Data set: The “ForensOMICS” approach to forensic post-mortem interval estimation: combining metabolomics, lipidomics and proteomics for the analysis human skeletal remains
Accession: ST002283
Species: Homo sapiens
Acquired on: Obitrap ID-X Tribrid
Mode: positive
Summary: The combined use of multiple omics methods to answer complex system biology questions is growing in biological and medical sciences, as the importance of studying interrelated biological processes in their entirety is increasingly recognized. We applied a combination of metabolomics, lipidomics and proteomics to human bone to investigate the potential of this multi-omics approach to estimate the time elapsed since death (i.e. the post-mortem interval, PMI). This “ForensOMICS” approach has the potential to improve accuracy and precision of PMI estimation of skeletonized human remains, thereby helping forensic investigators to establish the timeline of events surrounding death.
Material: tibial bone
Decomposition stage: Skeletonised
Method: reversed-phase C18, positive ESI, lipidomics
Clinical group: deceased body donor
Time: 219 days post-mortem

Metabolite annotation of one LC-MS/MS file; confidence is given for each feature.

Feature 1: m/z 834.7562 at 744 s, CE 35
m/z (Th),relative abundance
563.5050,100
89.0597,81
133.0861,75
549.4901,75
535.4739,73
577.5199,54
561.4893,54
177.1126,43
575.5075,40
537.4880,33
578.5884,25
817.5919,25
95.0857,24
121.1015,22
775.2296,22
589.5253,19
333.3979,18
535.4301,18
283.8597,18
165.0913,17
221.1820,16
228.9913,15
Ion formula C52H100NO6+; adduct and structure open. (p = 1.00).
Peak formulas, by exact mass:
- 95.0857: C7H11+
- 121.1015: C9H13+
- 165.0913: C10H13O2+
- 535.4739: C34H63O4+
- 537.4880: C34H65O4+
- 549.4901: C35H65O4+
- 561.4893: C36H65O4+
- 563.5050: C36H67O4+
- 577.5199: C37H69O4+
- 578.5884: C38H76NO2+

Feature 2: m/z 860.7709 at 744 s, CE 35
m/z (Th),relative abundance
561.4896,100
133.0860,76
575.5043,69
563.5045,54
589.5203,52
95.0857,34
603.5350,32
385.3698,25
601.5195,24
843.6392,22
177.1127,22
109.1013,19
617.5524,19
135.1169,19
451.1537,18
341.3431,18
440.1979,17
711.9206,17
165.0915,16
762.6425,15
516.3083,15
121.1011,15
Ion formula C54H102NO6+; adduct and structure open. Class: Glycerolipids. (p = 0.99).
Peak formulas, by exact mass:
- 95.0857: C7H11+
- 109.1013: C8H13+
- 121.1011: C9H13+
- 135.1169: C10H15+
- 165.0915: C10H13O2+
- 385.3698: C27H47N+•
- 561.4896: C36H65O4+
- 563.5045: C36H67O4+
- 575.5043: C37H67O4+
- 589.5203: C38H69O4+
- 601.5195: C39H69O4+
- 603.5350: C39H71O4+
- 617.5524: C40H73O4+

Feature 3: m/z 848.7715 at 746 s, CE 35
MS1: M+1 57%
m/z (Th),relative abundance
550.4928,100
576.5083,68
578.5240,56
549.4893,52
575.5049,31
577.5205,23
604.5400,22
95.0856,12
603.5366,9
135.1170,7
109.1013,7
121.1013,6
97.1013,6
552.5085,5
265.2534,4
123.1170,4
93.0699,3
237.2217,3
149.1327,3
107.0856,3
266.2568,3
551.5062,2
triacylglycerol; TG 50:2; C53H98O6; [M+NH4]+. Only the total of carbons and double bonds is known.
Peak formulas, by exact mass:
- 95.0856: C7H11+
- 97.1013: C7H13+
- 109.1013: C8H13+
- 121.1013: C9H13+
- 135.1170: C10H15+
- 549.4893: C35H65O4+
- 575.5049: C37H67O4+
- 577.5205: C37H69O4+
- 603.5366: C39H71O4+

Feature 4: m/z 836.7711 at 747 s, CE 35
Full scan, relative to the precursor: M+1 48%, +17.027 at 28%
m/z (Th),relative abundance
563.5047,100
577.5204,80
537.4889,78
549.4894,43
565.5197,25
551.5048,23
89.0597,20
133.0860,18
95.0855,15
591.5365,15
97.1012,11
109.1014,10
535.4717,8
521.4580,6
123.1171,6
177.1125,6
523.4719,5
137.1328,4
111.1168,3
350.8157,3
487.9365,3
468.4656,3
[M+NH4]+ of TG 49:1, C52H98O6 (rule-based lipid annotation). Only the total of carbons and double bonds is known.
Peak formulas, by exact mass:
- 95.0855: C7H11+
- 97.1012: C7H13+
- 109.1014: C8H13+
- 123.1171: C9H15+
- 137.1328: C10H17+
- 521.4580: C33H61O4+
- 523.4719: C33H63O4+
- 535.4717: C34H63O4+
- 537.4889: C34H65O4+
- 549.4894: C35H65O4+
- 551.5048: C35H67O4+
- 563.5047: C36H67O4+
- 565.5197: C36H69O4+
- 577.5204: C37H69O4+
- 591.5365: C38H71O4+

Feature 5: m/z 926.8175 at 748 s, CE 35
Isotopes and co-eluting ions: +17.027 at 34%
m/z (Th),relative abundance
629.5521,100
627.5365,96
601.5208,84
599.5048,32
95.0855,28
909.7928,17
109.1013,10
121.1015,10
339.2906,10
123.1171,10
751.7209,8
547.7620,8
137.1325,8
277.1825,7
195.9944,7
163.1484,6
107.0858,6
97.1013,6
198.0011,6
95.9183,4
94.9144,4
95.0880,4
No confident match or formula.

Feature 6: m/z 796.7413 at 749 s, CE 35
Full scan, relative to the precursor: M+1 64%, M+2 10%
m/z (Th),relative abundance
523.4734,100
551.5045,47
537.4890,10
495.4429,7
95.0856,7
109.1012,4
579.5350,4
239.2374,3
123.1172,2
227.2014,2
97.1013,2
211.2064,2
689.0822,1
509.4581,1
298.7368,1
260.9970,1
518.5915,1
Lipid: TG 46:0 (C49H94O6, [M+NH4]+).
Peak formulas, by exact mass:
- 95.0856: C7H11+
- 495.4429: C31H59O4+
- 523.4734: C33H63O4+
- 537.4890: C34H65O4+
- 551.5045: C35H67O4+

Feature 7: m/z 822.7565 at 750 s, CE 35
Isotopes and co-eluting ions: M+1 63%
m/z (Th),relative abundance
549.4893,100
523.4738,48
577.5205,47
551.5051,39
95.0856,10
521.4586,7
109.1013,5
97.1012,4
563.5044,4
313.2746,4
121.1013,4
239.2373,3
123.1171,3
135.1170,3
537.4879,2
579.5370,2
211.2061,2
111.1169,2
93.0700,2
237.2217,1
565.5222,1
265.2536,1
[M+NH4]+ of TG 48:1, C51H96O6 (rule-based lipid annotation). Only the total of carbons and double bonds is known.
Peak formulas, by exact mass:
- 95.0856: C7H11+
- 97.1012: C7H13+
- 109.1013: C8H13+
- 521.4586: C33H61O4+
- 523.4738: C33H63O4+
- 549.4893: C35H65O4+
- 551.5051: C35H67O4+
- 563.5044: C36H67O4+
- 577.5205: C37H69O4+

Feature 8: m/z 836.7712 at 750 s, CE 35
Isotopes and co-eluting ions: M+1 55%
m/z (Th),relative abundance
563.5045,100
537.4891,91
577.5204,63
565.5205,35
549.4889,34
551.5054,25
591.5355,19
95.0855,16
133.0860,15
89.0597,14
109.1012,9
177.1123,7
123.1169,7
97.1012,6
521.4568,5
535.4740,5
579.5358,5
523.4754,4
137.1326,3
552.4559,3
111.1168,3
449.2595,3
Lipid: TG 49:1 (C52H98O6, [M+NH4]+).
Peak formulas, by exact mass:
- 95.0855: C7H11+
- 97.1012: C7H13+
- 109.1012: C8H13+
- 123.1169: C9H15+
- 521.4568: C33H61O4+
- 535.4740: C34H63O4+
- 537.4891: C34H65O4+
- 549.4889: C35H65O4+
- 551.5054: C35H67O4+
- 563.5045: C36H67O4+
- 565.5205: C36H69O4+
- 577.5204: C37H69O4+
- 579.5358: C37H71O4+
- 591.5355: C38H71O4+
